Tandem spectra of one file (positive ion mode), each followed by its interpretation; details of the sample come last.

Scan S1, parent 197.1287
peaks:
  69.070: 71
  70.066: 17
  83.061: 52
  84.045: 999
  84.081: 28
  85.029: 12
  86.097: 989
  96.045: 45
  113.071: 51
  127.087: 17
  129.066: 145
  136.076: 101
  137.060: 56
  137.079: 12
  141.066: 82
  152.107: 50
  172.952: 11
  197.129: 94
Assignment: Composition C10H17N2O2+; not identified further. Class: Carboxylic acids and derivatives. Elutes at 33 s.
Peak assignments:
- 69.070: C5H9+ loss of C5H8N2O2
- 83.061: C4H7N2+ loss of C6H10O2
- 84.045: C4H6NO+ loss of C6H11NO
- 86.097: C5H12N+ loss of C5H5NO2
- 96.045: C5H6NO+ loss of C5H11NO
- 113.071: C5H9N2O+ loss of C5H8O
- 129.066: C5H9N2O2+ loss of C5H8
- 136.076: C8H10NO+ loss of C2H7NO
- 137.060: C8H9O2+ loss of C2H8N2
- 141.066: C6H9N2O2+ loss of C4H8
- 152.107: C9H14NO+ loss of CH3NO
- 197.129: C10H17N2O2+ (precursor)
Structure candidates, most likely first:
- N-(2-hydroxy-3-methylbutyl)-5-oxopyrrolidine-2-carboxamide, CC(C)C(O)CNC(=O)C1CCC(=O)N1 as [M+H-H2O]+ 0.06
- Fasoracetam, O=C1CCC(C(=O)N2CCCCC2)N1 as [M+H]+ 0.06
- N-(3-hydroxypentyl)-5-oxopyrrolidine-2-carboxamide, CCC(O)CCNC(=O)C1CCC(=O)N1 as [M+H-H2O]+ 0.03
- something else 0.85

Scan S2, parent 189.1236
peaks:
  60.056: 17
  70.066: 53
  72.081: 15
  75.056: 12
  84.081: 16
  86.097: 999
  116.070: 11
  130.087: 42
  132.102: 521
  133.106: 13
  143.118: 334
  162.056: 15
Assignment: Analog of Gly-Val (CC(C)C(NC(=O)CN)C(=O)O); mass difference +14.0157, +CH2. So [M+H]+ of C8H16N2O3. Reads as one more CH2 (methylated form or homolog). Elutes at 34 s.
Peak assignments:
- 70.066: C4H8N+ loss of C4H9NO3
- 72.081: C4H10N+ loss of C4H7NO3
- 84.081: C5H10N+ loss of C3H7NO3
- 86.097: C5H12N+ loss of C3H5NO3
- 116.070: C5H10NO2+ loss of C3H7NO
- 130.087: C6H12NO2+ loss of C2H5NO
- 132.102: C6H14NO2+ loss of C2H3NO
- 143.118: C7H15N2O+ loss of CH2O2

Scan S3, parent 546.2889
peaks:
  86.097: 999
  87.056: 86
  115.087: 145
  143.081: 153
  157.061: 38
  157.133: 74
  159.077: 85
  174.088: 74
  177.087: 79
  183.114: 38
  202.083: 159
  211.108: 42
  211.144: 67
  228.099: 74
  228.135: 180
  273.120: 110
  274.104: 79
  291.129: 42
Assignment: Ion C22H40N7O9+, likely [M+H]+ of C22H39N7O9; structure open. Class: Polypeptides. Elutes at 36 s.
Peak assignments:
- 86.097: C5H12N+
- 87.056: C3H7N2O+
- 115.087: C5H11N2O+
- 143.081: C6H11N2O2+
- 157.133: C8H17N2O+
- 159.077: C6H11N2O3+
- 174.088: C6H12N3O3+
- 177.087: C6H13N2O4+
- 211.108: C10H15N2O3+
- 211.144: C11H19N2O2+
- 228.135: C10H18N3O3+
Structure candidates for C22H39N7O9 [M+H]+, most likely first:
- CC(C)CC(NC(=O)C(C)NC(=O)C(C)N)C(=O)NC(CC(N)=O)C(=O)NC(CO)C(=O)NC(C)C(=O)O (in silico) 0.14
- something else 0.86

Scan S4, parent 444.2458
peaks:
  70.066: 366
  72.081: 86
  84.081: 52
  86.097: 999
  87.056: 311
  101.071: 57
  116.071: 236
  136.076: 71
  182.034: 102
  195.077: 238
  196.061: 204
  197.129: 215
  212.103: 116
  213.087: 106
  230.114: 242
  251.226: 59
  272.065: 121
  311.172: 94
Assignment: Ion C19H34N5O7+, likely [M+H]+ of C19H33N5O7; structure open. Elutes at 34 s.
Peak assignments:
- 70.066: C4H8N+
- 72.081: C4H10N+
- 84.081: C5H10N+
- 86.097: C5H12N+
- 87.056: C3H7N2O+
- 101.071: C4H9N2O+
- 116.071: C5H10NO2+
- 136.076: C8H10NO+
- 195.077: C9H11N2O3+
- 196.061: C9H10NO4+
- 197.129: C10H17N2O2+
- 212.103: C9H14N3O3+
- 213.087: C9H13N2O4+
- 230.114: C9H16N3O4+
- 272.065: C10H12N2O7+•
- 311.172: C14H23N4O4+ loss of C5H11NO3

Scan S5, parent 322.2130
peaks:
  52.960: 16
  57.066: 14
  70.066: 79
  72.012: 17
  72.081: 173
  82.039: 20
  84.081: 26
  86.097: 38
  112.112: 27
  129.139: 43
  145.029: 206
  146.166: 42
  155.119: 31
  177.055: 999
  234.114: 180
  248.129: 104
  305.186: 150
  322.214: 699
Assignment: Ion C17H28N3O3+, likely [M+H]+ of C17H27N3O3; structure open. Elutes at 37 s.
Peak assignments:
- 70.066: C4H8N+
- 72.081: C4H10N+
- 129.139: C7H17N2+ loss of C10H11NO3
- 145.029: C9H5O2+ loss of C8H23N3O
- 146.166: C7H20N3+ loss of C10H8O3
- 177.055: C10H9O3+ loss of C7H19N3
- 234.114: C13H16NO3+ loss of C4H12N2
- 248.129: C14H18NO3+ loss of C3H10N2
- 305.186: C17H25N2O3+ loss of NH3
- 322.214: C17H28N3O3+ (precursor)
Structure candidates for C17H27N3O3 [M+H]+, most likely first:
- COc1cc(C=CC(=O)NCCCNCCCCN)ccc1O (in silico) 0.18
- COc1cc(C=CC(=O)NCCCCNCCCN)ccc1O 0.16
- something else 0.66

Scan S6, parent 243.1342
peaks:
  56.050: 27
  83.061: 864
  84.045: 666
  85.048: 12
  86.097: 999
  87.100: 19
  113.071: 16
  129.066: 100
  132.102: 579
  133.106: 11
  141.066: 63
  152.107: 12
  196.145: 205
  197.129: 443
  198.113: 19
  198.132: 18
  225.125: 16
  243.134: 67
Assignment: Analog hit: Pyroglutamylvaline | CC(C)C(NC(=O)C1CCC(=O)N1)C(=O)O | [M+H]+ | delta +14.0157 | +CH2. Ion C11H19N2O4+, neutral C11H18N2O4. The scaffold is a hypothesis. Elutes at 36 s.
Peak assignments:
- 56.050: C3H6N+ loss of C8H13NO4
- 84.045: C4H6NO+ loss of C7H13NO3
- 86.097: C5H12N+ loss of C6H7NO4
- 129.066: C5H9N2O2+ loss of C6H10O2
- 132.102: C6H14NO2+ loss of C5H5NO2
- 152.107: C9H14NO+ loss of C2H5NO3
- 197.129: C10H17N2O2+ loss of CH2O2
- 225.125: C11H17N2O3+ loss of H2O
- 243.134: C11H19N2O4+ (precursor)

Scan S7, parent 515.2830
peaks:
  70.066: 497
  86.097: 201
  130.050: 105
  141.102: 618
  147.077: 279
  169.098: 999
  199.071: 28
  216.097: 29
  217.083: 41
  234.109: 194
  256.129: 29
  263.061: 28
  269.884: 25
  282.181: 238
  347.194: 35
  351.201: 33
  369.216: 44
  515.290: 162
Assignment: Ion C22H39N6O8+, likely [M+H]+ of C22H38N6O8; structure open. Class: Polypeptides. Elutes at 37 s.
Peak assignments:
- 70.066: C4H8N+
- 86.097: C5H12N+
- 130.050: C5H8NO3+
- 141.102: C7H13N2O+
- 147.077: C5H11N2O3+
- 169.098: C8H13N2O2+
- 234.109: C8H16N3O5+
- 282.181: C14H24N3O3+
Structure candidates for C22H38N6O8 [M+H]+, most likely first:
- CC(C)CC(NC(=O)C(C)NC(=O)C1CCCN1)C(=O)NC(CO)C(=O)NC(CCC(N)=O)C(=O)O (in silico) 0.15
- something else 0.85

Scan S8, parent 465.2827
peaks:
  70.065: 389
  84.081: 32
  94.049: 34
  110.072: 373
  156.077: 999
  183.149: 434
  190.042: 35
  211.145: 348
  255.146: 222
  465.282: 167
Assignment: Composition C22H37N6O5+; not identified further. Class: Polypeptides. Elutes at 35 s.
Peak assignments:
- 70.065: C4H8N+
- 110.072: C5H8N3+
- 156.077: C6H10N3O2+
- 183.149: C10H19N2O+
- 211.145: C11H19N2O2+
- 255.146: C11H19N4O3+
- 465.282: C22H37N6O5+ (precursor)

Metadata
Organism: Mus musculus
MS platform: Q Exactive
Preparation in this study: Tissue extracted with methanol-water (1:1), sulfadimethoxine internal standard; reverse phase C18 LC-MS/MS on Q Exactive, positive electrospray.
Extract: methanol-water (1:1)
Method: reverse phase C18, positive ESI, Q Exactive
Material: stomach
Study: ABX 3D Mouse Plates 1-16
MassIVE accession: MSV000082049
